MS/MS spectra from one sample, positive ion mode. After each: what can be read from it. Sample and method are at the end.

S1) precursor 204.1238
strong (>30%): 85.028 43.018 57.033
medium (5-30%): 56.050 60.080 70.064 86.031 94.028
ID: Level 3: C9H17NO4 | [M+H]+ | Acetylcarnitine or isomer | CC(=O)OC(CC(=O)[O-])C[N+](C)(C)C Shorthand CAR 2:0. Class: Fatty Acyls. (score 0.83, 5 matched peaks). Observed at 25 s.
Fragment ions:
  85.028: C4H5O2+ (loss of C5H13NO2)
  60.080: C3H10N+ (loss of C6H8O4)
  57.033: C3H5O+ (loss of C6H13NO3)
  43.018: C2H3O+ (loss of C7H15NO3)

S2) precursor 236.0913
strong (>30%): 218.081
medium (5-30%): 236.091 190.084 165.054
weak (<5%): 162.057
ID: C12H14NO4+; most likely C12H13NO4 as [M+H]+. No structure assigned. Observed at 27 s.
Fragment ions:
  236.091: C12H14NO4+ precursor
  218.081: C12H12NO3+ (loss of H2O)
  190.084: C11H12NO2+ (loss of CH2O2)
  165.054: C9H9O3+ (loss of C3H5NO)

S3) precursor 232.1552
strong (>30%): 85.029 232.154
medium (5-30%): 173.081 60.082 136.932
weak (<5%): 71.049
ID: Lipid: CAR 4:0 (C11H21NO4, [M+H]+). Branching and the place of the chain on the backbone are not determined. Observed at 31 s.
Fragment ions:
  232.154: C11H22NO4+ precursor
  173.081: C8H13O4+ (loss of C3H9N)
  85.029: C4H5O2+ (loss of C7H17NO2)
  71.049: C4H7O+ (loss of C7H15NO3)
  60.082: C3H10N+ (loss of C8H12O4)

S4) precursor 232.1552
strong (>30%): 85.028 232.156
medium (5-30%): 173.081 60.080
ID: Fragments are those of a acylcarnitine. Mass fits CAR 4:0, C11H21NO4, as [M+H]+. The spectrum gives chain length, not branching or attachment site. Observed at 34 s.
Fragment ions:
  232.156: C11H22NO4+ precursor
  173.081: C8H13O4+ (loss of C3H9N)
  85.028: C4H5O2+ (loss of C7H17NO2)
  60.080: C3H10N+ (loss of C8H12O4)

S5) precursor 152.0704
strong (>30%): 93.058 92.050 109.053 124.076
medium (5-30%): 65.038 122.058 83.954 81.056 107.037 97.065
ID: Composition C8H10NO2+; not identified further. Class: Benzene and substituted derivatives. Observed at 62 s.
Fragment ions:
  124.076: C7H10NO+ (loss of CO)
  122.058: C7H8NO+ (loss of CH2O)
  97.065: C6H9O+ (loss of C2HNO)
  92.050: C6H6N+ (loss of C2H4O2)
  65.038: C5H5+ (loss of C3H5NO2)

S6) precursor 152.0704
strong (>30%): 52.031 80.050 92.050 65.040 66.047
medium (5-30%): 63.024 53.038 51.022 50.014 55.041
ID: Composition C8H10NO2+; not identified further. Observed at 63 s.
Fragment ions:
  92.050: C6H6N+ (loss of C2H4O2)
  80.050: C5H6N+ (loss of C3H4O2)
  65.040: C5H5+ (loss of C3H5NO2)
  63.024: C5H3+ (loss of C3H7NO2)
  53.038: C4H5+ (loss of C4H5NO2)
  51.022: C4H3+ (loss of C4H7NO2)

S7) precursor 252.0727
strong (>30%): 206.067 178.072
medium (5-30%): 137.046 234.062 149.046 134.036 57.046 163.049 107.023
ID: C9H10N5O4+; most likely C9H9N5O4 as [M+H]+. No structure assigned. Observed at 67 s.
Fragment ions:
  234.062: C9H8N5O3+ (loss of H2O)
  206.067: C8H8N5O2+ (loss of CH2O2)
  178.072: C7H8N5O+ (loss of C2H2O3)
  163.049: C8H7N2O2+ (loss of CH3N3O2)
  149.046: C6H5N4O+ (loss of C3H5NO3)
  137.046: C5H5N4O+ (loss of C4H5NO3)
  107.023: C5H3N2O+ (loss of C4H7N3O3)
  57.046: C2H5N2+ (loss of C7H5N3O4)
Possible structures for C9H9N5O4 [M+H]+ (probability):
  0.09 2-amino-4-methoxy-8-methyl-7-oxopteridine-6-carboxylic acid, COc1nc(N)nc2c1nc(C(=O)O)c(=O)n2C
  0.08 2-amino-3,8-dimethyl-4,7-dioxopteridine-6-carboxylic acid, Cn1c(N)nc2c(nc(C(=O)O)c(=O)n2C)c1=O
  0.05 Cn1c(=O)c(CC(=O)O)nc2c(O)nc(=N)[nH]c21 (in silico)
  0.78 something else

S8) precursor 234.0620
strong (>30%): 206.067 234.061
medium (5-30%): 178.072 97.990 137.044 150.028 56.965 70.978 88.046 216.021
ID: Composition C9H8N5O3+; not identified further. Another ion of the same compound would help confirm this. Observed at 68 s.
Fragment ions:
  234.061: C9H8N5O3+ precursor
  206.067: C8H8N5O2+ (loss of CO)
  178.072: C7H8N5O+ (loss of C2O2)
  150.028: C6H4N3O2+ (loss of C3H4N2O)
  137.044: C5H5N4O+ (loss of C4H3NO2)

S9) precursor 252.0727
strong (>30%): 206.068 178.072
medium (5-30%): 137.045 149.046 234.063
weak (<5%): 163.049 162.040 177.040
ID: C9H10N5O4+; most likely C9H9N5O4 as [M+H]+. No structure assigned. Observed at 70 s.
Fragment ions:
  234.063: C9H8N5O3+ (loss of H2O)
  206.068: C8H8N5O2+ (loss of CH2O2)
  178.072: C7H8N5O+ (loss of C2H2O3)
  177.040: C7H5N4O2+ (loss of C2H5NO2)
  163.049: C8H7N2O2+ (loss of CH3N3O2)
  162.040: C6H4N5O+ (loss of C3H6O3)
  149.046: C6H5N4O+ (loss of C3H5NO3)
  137.045: C5H5N4O+ (loss of C4H5NO3)
Possible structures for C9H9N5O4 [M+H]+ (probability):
  0.09 2-amino-4-methoxy-8-methyl-7-oxopteridine-6-carboxylic acid, COc1nc(N)nc2c1nc(C(=O)O)c(=O)n2C
  0.08 2-amino-3,8-dimethyl-4,7-dioxopteridine-6-carboxylic acid, Cn1c(N)nc2c(nc(C(=O)O)c(=O)n2C)c1=O
  0.05 Cn1c(=O)c(CC(=O)O)nc2c(O)nc(=N)[nH]c21 (in silico)
  0.78 something else

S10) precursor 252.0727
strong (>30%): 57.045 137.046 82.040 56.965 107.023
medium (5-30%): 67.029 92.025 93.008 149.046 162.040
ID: C9H10N5O4+; most likely C9H9N5O4 as [M+H]+. No structure assigned. Observed at 70 s.
Fragment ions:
  162.040: C6H4N5O+ (loss of C3H6O3)
  149.046: C6H5N4O+ (loss of C3H5NO3)
  137.046: C5H5N4O+ (loss of C4H5NO3)
  107.023: C5H3N2O+ (loss of C4H7N3O3)
  93.008: C4HN2O+ (loss of C5H9N3O3)
  92.025: C4H2N3+ (loss of C5H8N2O4)
  82.040: C3H4N3+ (loss of C6H6N2O4)
  67.029: C3H3N2+ (loss of C6H7N3O4)
  57.045: C2H5N2+ (loss of C7H5N3O4)

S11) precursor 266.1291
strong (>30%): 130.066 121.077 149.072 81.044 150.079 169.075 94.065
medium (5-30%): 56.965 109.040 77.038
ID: C16H16N3O+; most likely C16H15N3O as [M+H]+. No structure assigned. Observed at 71 s.
Fragment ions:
  169.075: C11H9N2+ (loss of C5H7NO)
  149.072: C8H9N2O+ (loss of C8H7N)
  130.066: C9H8N+ (loss of C7H8N2O)
  121.077: C7H9N2+ (loss of C9H7NO)
  109.040: C5H5N2O+ (loss of C11H11N)
  94.065: C6H8N+ (loss of C10H8N2O)
  81.044: C4H5N2+ (loss of C12H11NO)
  77.038: C6H5+ (loss of C10H11N3O)

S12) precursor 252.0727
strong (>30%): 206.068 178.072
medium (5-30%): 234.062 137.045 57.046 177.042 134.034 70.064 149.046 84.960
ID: C9H10N5O4+; most likely C9H9N5O4 as [M+H]+. No structure assigned. Observed at 72 s.
Fragment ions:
  234.062: C9H8N5O3+ (loss of H2O)
  206.068: C8H8N5O2+ (loss of CH2O2)
  178.072: C7H8N5O+ (loss of C2H2O3)
  149.046: C6H5N4O+ (loss of C3H5NO3)
  137.045: C5H5N4O+ (loss of C4H5NO3)
  134.034: C6H4N3O+ (loss of C3H6N2O3)
  57.046: C2H5N2+ (loss of C7H5N3O4)
Possible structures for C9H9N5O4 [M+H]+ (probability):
  0.09 2-amino-4-methoxy-8-methyl-7-oxopteridine-6-carboxylic acid, COc1nc(N)nc2c1nc(C(=O)O)c(=O)n2C
  0.08 2-amino-3,8-dimethyl-4,7-dioxopteridine-6-carboxylic acid, Cn1c(N)nc2c(nc(C(=O)O)c(=O)n2C)c1=O
  0.05 Cn1c(=O)c(CC(=O)O)nc2c(O)nc(=N)[nH]c21 (in silico)
  0.78 something else

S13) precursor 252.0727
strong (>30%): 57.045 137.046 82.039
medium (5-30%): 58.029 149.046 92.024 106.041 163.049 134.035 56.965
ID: C9H10N5O4+; most likely C9H9N5O4 as [M+H]+. No structure assigned. Observed at 72 s.
Fragment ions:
  163.049: C8H7N2O2+ (loss of CH3N3O2)
  149.046: C6H5N4O+ (loss of C3H5NO3)
  137.046: C5H5N4O+ (loss of C4H5NO3)
  134.035: C6H4N3O+ (loss of C3H6N2O3)
  92.024: C4H2N3+ (loss of C5H8N2O4)
  82.039: C3H4N3+ (loss of C6H6N2O4)
  58.029: C2H4NO+ (loss of C7H6N4O3)
  57.045: C2H5N2+ (loss of C7H5N3O4)

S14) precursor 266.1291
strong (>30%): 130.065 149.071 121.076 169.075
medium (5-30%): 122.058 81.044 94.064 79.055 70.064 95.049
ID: C16H16N3O+; most likely C16H15N3O as [M+H]+. No structure assigned. Observed at 73 s.
Fragment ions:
  169.075: C11H9N2+ (loss of C5H7NO)
  149.071: C8H9N2O+ (loss of C8H7N)
  130.065: C9H8N+ (loss of C7H8N2O)
  122.058: C7H8NO+ (loss of C9H8N2)
  121.076: C7H9N2+ (loss of C9H7NO)
  95.049: C6H7O+ (loss of C10H9N3)
  94.064: C6H8N+ (loss of C10H8N2O)
  81.044: C4H5N2+ (loss of C12H11NO)
  79.055: C6H7+ (loss of C10H9N3O)
  70.064: C4H8N+ (loss of C12H8N2O)

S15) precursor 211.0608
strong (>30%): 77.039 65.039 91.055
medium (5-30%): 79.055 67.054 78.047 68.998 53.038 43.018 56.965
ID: C10H11O5+; most likely C10H10O5 as [M+H]+. No structure assigned. Observed at 99 s.
Fragment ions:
  91.055: C7H7+ (loss of C3H4O5)
  79.055: C6H7+ (loss of C4H4O5)
  77.039: C6H5+ (loss of C4H6O5)
  68.998: C3HO2+ (loss of C7H10O3)
  67.054: C5H7+ (loss of C5H4O5)
  65.039: C5H5+ (loss of C5H6O5)
  53.038: C4H5+ (loss of C6H6O5)
  43.018: C2H3O+ (loss of C8H8O4)

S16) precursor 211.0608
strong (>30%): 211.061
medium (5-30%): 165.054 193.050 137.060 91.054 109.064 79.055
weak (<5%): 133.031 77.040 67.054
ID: C10H11O5+; most likely C10H10O5 as [M+H]+. No structure assigned. Observed at 101 s.
Fragment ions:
  211.061: C10H11O5+ precursor
  193.050: C10H9O4+ (loss of H2O)
  165.054: C9H9O3+ (loss of CH2O2)
  137.060: C8H9O2+ (loss of C2H2O3)
  109.064: C7H9O+ (loss of C3H2O4)
  91.054: C7H7+ (loss of C3H4O5)
  79.055: C6H7+ (loss of C4H4O5)
  77.040: C6H5+ (loss of C4H6O5)
  67.054: C5H7+ (loss of C5H4O5)

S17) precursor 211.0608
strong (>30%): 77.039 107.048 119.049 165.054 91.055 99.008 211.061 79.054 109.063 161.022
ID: Tentative composition C10H11O5+. Observed at 101 s.
Fragment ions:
  211.061: C10H11O5+ precursor
  165.054: C9H9O3+ (loss of CH2O2)
  161.022: C9H5O3+ (loss of CH6O2)
  119.049: C8H7O+ (loss of C2H4O4)
  109.063: C7H9O+ (loss of C3H2O4)
  107.048: C7H7O+ (loss of C3H4O4)
  99.008: C4H3O3+ (loss of C6H8O2)
  91.055: C7H7+ (loss of C3H4O5)
  79.054: C6H7+ (loss of C4H4O5)
  77.039: C6H5+ (loss of C4H6O5)

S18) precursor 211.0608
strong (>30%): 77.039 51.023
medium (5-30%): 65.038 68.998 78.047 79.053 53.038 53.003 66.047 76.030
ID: C10H11O5+; most likely C10H10O5 as [M+H]+. No structure assigned. Observed at 101 s.
Fragment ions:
  79.053: C6H7+ (loss of C4H4O5)
  77.039: C6H5+ (loss of C4H6O5)
  68.998: C3HO2+ (loss of C7H10O3)
  65.038: C5H5+ (loss of C5H6O5)
  53.038: C4H5+ (loss of C6H6O5)
  53.003: C3HO+ (loss of C7H10O4)
  51.023: C4H3+ (loss of C6H8O5)

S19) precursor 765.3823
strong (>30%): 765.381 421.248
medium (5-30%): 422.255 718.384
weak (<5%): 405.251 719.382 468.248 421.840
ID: No annotation. Observed at 122 s.

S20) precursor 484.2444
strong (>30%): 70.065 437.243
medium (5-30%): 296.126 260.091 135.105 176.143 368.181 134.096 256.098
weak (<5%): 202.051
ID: No confident match or formula. Observed at 123 s.

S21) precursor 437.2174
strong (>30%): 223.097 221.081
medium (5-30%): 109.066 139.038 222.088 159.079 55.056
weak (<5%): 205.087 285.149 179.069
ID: C23H33O8+; most likely C23H32O8 as [M+H]+. No structure assigned. Observed at 127 s.
Fragment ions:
  285.149: C18H21O3+ (loss of C5H12O5)
  223.097: C12H15O4+
  221.081: C12H13O4+
  205.087: C12H13O3+
  179.069: C10H11O3+
  159.079: C11H11O+
  139.038: C7H7O3+
  109.066: C7H9O+
  55.056: C4H7+
Possible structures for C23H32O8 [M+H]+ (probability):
  0.38 10,11-dihydroxy-citreoviridin, COc1cc(=O)oc(C=CC=CC(O)C(O)C(C)=CC2(C)OC(C)C(C)(O)C2O)c1C
  0.08 CCC1OC2(C)C(O)C(CC(O)C=CC=Cc3oc(=O)cc(OC)c3C)OC1(C)C2O
  0.54 something else

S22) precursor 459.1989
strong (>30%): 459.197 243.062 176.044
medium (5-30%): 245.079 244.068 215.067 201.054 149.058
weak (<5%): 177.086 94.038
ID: C23H32NaO8+; most likely C23H32O8 as [M+Na]+. No structure assigned. Observed at 129 s.
Fragment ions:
  459.197: C23H32NaO8+ precursor
  215.067: C11H12NaO3+
  201.054: C12H9O3+
Possible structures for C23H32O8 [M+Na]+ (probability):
  0.48 10,11-dihydroxy-citreoviridin, COc1cc(=O)oc(C=CC=CC(O)C(O)C(C)=CC2(C)OC(C)C(C)(O)C2O)c1C
  0.10 CCC1OC2(C)C(O)C(CC(O)C=CC=Cc3oc(=O)cc(OC)c3C)OC1(C)C2O
  0.42 something else

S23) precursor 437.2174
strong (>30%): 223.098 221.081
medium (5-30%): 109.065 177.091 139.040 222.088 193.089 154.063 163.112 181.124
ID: C23H33O8+; most likely C23H32O8 as [M+H]+. No structure assigned. Observed at 130 s.
Fragment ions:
  223.098: C12H15O4+
  221.081: C12H13O4+
  177.091: C11H13O2+
  163.112: C11H15O+
  139.040: C7H7O3+
  109.065: C7H9O+
Possible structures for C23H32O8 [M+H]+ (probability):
  0.38 10,11-dihydroxy-citreoviridin, COc1cc(=O)oc(C=CC=CC(O)C(O)C(C)=CC2(C)OC(C)C(C)(O)C2O)c1C
  0.08 CCC1OC2(C)C(O)C(CC(O)C=CC=Cc3oc(=O)cc(OC)c3C)OC1(C)C2O
  0.54 something else

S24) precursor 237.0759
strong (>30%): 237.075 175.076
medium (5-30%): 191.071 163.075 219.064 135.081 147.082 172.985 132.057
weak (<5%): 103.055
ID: C12H13O5+; most likely C12H12O5 as [M+H]+. No structure assigned. Observed at 132 s.
Fragment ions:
  237.075: C12H13O5+ precursor
  219.064: C12H11O4+ (loss of H2O)
  191.071: C11H11O3+ (loss of CH2O2)
  175.076: C11H11O2+ (loss of CH2O3)
  163.075: C10H11O2+ (loss of C2H2O3)
  147.082: C10H11O+ (loss of C2H2O4)
  135.081: C9H11O+ (loss of C3H2O4)
  103.055: C8H7+ (loss of C4H6O5)
Possible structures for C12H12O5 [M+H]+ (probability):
  0.23 Herbarin A, COc1cc(=O)oc(C=CC=CC(=O)O)c1C
  0.77 something else

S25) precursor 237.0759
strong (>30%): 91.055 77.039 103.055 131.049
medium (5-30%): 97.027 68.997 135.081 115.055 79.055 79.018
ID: C12H13O5+; most likely C12H12O5 as [M+H]+. No structure assigned. Observed at 132 s.
Fragment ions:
  135.081: C9H11O+ (loss of C3H2O4)
  131.049: C9H7O+ (loss of C3H6O4)
  115.055: C9H7+ (loss of C3H6O5)
  103.055: C8H7+ (loss of C4H6O5)
  97.027: C5H5O2+ (loss of C7H8O3)
  91.055: C7H7+ (loss of C5H6O5)
  79.055: C6H7+ (loss of C6H6O5)
  79.018: C5H3O+ (loss of C7H10O4)
  77.039: C6H5+ (loss of C6H8O5)
  68.997: C3HO2+ (loss of C9H12O3)

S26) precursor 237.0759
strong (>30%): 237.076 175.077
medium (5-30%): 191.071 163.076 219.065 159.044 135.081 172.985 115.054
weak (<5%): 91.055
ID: C12H13O5+; most likely C12H12O5 as [M+H]+. No structure assigned. Observed at 134 s.
Fragment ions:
  237.076: C12H13O5+ precursor
  219.065: C12H11O4+ (loss of H2O)
  191.071: C11H11O3+ (loss of CH2O2)
  175.077: C11H11O2+ (loss of CH2O3)
  163.076: C10H11O2+ (loss of C2H2O3)
  159.044: C10H7O2+ (loss of C2H6O3)
  135.081: C9H11O+ (loss of C3H2O4)
  115.054: C9H7+ (loss of C3H6O5)
  91.055: C7H7+ (loss of C5H6O5)
Possible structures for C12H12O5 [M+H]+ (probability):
  0.23 Herbarin A, COc1cc(=O)oc(C=CC=CC(=O)O)c1C
  0.77 something else

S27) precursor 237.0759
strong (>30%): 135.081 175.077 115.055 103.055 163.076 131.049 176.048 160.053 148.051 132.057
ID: C12H13O5+; most likely C12H12O5 as [M+H]+. No structure assigned. Observed at 134 s.
Fragment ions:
  175.077: C11H11O2+ (loss of CH2O3)
  163.076: C10H11O2+ (loss of C2H2O3)
  135.081: C9H11O+ (loss of C3H2O4)
  131.049: C9H7O+ (loss of C3H6O4)
  115.055: C9H7+ (loss of C3H6O5)
  103.055: C8H7+ (loss of C4H6O5)
Possible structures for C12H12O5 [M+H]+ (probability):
  0.23 Herbarin A, COc1cc(=O)oc(C=CC=CC(=O)O)c1C
  0.77 something else

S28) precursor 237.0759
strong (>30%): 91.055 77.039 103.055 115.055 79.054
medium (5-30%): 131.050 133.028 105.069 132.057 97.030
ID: C12H13O5+; most likely C12H12O5 as [M+H]+. No structure assigned. Observed at 134 s.
Fragment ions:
  133.028: C8H5O2+ (loss of C4H8O3)
  131.050: C9H7O+ (loss of C3H6O4)
  115.055: C9H7+ (loss of C3H6O5)
  105.069: C8H9+ (loss of C4H4O5)
  103.055: C8H7+ (loss of C4H6O5)
  97.030: C5H5O2+ (loss of C7H8O3)
  91.055: C7H7+ (loss of C5H6O5)
  79.054: C6H7+ (loss of C6H6O5)
  77.039: C6H5+ (loss of C6H8O5)

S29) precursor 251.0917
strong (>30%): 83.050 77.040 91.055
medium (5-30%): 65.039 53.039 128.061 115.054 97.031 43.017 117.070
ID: C13H15O5+; most likely C13H14O5 as [M+H]+. No structure assigned. Observed at 147 s.
Fragment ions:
  117.070: C9H9+ (loss of C4H6O5)
  115.054: C9H7+ (loss of C4H8O5)
  91.055: C7H7+ (loss of C6H8O5)
  83.050: C5H7O+ (loss of C8H8O4)
  77.040: C6H5+ (loss of C7H10O5)
  65.039: C5H5+ (loss of C8H10O5)
  53.039: C4H5+ (loss of C9H10O5)
  43.017: C2H3O+

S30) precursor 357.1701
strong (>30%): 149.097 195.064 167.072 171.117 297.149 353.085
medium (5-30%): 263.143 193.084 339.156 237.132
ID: Composition C21H25O5+; not identified further. Possibly formed in the source. Observed at 150 s.
Fragment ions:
  339.156: C21H23O4+ (loss of H2O)
  297.149: C19H21O3+ (loss of C2H4O2)
  263.143: C19H19O+ (loss of C2H6O4)
  195.064: C10H11O4+ (loss of C11H14O)
  193.084: C11H13O3+ (loss of C10H12O2)
  171.117: C13H15+ (loss of C8H10O5)
  149.097: C10H13O+

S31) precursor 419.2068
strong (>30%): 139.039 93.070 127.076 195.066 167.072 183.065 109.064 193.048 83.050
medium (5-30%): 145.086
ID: C23H31O7+; most likely C23H30O7 as [M+H]+. No structure assigned. Observed at 151 s.
Fragment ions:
  195.066: C10H11O4+
  193.048: C10H9O4+
  183.065: C9H11O4+
  167.072: C9H11O3+
  145.086: C7H13O3+
  139.039: C7H7O3+
  127.076: C7H11O2+
  109.064: C7H9O+
  93.070: C7H9+
  83.050: C5H7O+

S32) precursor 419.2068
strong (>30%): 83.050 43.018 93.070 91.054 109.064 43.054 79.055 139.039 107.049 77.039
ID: C23H31O7+; most likely C23H30O7 as [M+H]+. No structure assigned. Observed at 151 s.
Fragment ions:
  139.039: C7H7O3+
  109.064: C7H9O+
  107.049: C7H7O+
  93.070: C7H9+
  91.054: C7H7+
  83.050: C5H7O+
  79.055: C6H7+
  77.039: C6H5+
  43.054: C3H7+
  43.018: C2H3O+

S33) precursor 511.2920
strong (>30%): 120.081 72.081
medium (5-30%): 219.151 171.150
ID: Composition C28H39N4O5+; not identified further. Class: Polypeptides. Observed at 151 s.
Fragment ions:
  219.151: C13H19N2O+
  171.150: C9H19N2O+
  120.081: C8H10N+
  72.081: C4H10N+

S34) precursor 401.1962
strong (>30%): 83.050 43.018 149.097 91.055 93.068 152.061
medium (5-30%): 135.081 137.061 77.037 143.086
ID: Composition C23H29O6+; not identified further. Another ion of the same compound would help confirm this. Observed at 152 s.
Fragment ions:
  149.097: C10H13O+
  143.086: C11H11+
  137.061: C8H9O2+
  135.081: C9H11O+
  93.068: C7H9+
  91.055: C7H7+
  83.050: C5H7O+
  77.037: C6H5+
  43.018: C2H3O+

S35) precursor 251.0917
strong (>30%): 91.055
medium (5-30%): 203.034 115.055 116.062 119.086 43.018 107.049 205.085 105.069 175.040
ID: C13H14O5, seen as [M+H]+; assigned to Citrinin, CC1=C2C(=COC(C)C2C)C(O)=C(C(=O)O)C1=O. Class: Benzopyrans. Observed at 152 s.
Fragment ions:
  205.085: C12H13O3+ (loss of CH2O2)
  203.034: C11H7O4+ (loss of C2H8O)
  175.040: C10H7O3+ (loss of C3H8O2)
  119.086: C9H11+ (loss of C4H4O5)
  115.055: C9H7+ (loss of C4H8O5)
  107.049: C7H7O+ (loss of C6H8O4)
  105.069: C8H9+ (loss of C5H6O5)
  91.055: C7H7+ (loss of C6H8O5)
  43.018: C2H3O+
Possible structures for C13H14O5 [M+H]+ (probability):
  0.99 Citrinin, CC1=C2C(=COC(C)C2C)C(O)=C(C(=O)O)C1=O
  0.01 something else

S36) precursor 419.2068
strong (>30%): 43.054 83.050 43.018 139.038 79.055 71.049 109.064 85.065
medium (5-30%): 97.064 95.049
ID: C23H31O7+; most likely C23H30O7 as [M+H]+. No structure assigned. Observed at 153 s.
Fragment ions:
  139.038: C7H7O3+
  109.064: C7H9O+
  97.064: C6H9O+
  95.049: C6H7O+
  85.065: C5H9O+
  83.050: C5H7O+
  79.055: C6H7+
  71.049: C4H7O+
  43.054: C3H7+
  43.018: C2H3O+
Possible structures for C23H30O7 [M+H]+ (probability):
  0.08 10Z-isocitreoviridinol, COc1cc(=O)oc(C=CC=CC=CC2(C)OC3(C)C(C)OC(C)(C2O)C3O)c1C
  0.03 COc1cc(=O)oc(C=CC=CC=CC(C)(O)C2OC3(C)C(C)OC2(C)C3O)c1C
  0.89 something else

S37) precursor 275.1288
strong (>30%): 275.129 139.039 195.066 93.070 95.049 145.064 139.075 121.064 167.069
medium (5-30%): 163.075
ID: Composition C16H19O4+; not identified further. Observed at 153 s.
Fragment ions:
  275.129: C16H19O4+ precursor
  195.066: C10H11O4+ (loss of C6H8)
  167.069: C9H11O3+ (loss of C7H8O)
  163.075: C10H11O2+ (loss of C6H8O2)
  145.064: C10H9O+ (loss of C6H10O3)
  139.075: C8H11O2+ (loss of C8H8O2)
  139.039: C7H7O3+ (loss of C9H12O)
  121.064: C8H9O+ (loss of C8H10O3)
  95.049: C6H7O+ (loss of C10H12O3)
  93.070: C7H9+ (loss of C9H10O4)

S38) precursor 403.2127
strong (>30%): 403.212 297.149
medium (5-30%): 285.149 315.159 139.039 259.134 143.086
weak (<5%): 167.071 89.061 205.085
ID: Composition C23H31O6+; not identified further. Class: Pyrans. Observed at 153 s.
Fragment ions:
  403.212: C23H31O6+ precursor
  315.159: C19H23O4+ (loss of C4H8O2)
  297.149: C19H21O3+ (loss of C4H10O3)
  285.149: C18H21O3+ (loss of C5H10O3)
  259.134: C16H19O3+ (loss of C7H12O3)
  205.085: C12H13O3+ (loss of C11H18O3)
  167.071: C9H11O3+
  143.086: C11H11+
  139.039: C7H7O3+

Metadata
Species: Penicillium manginii
Instrument: 6545 Q-TOF LC/MS
Extract: diluted in acetonitrile
Strain: 31230
Genotype: wild type
Medium: CY30
Time: 11 days
Title: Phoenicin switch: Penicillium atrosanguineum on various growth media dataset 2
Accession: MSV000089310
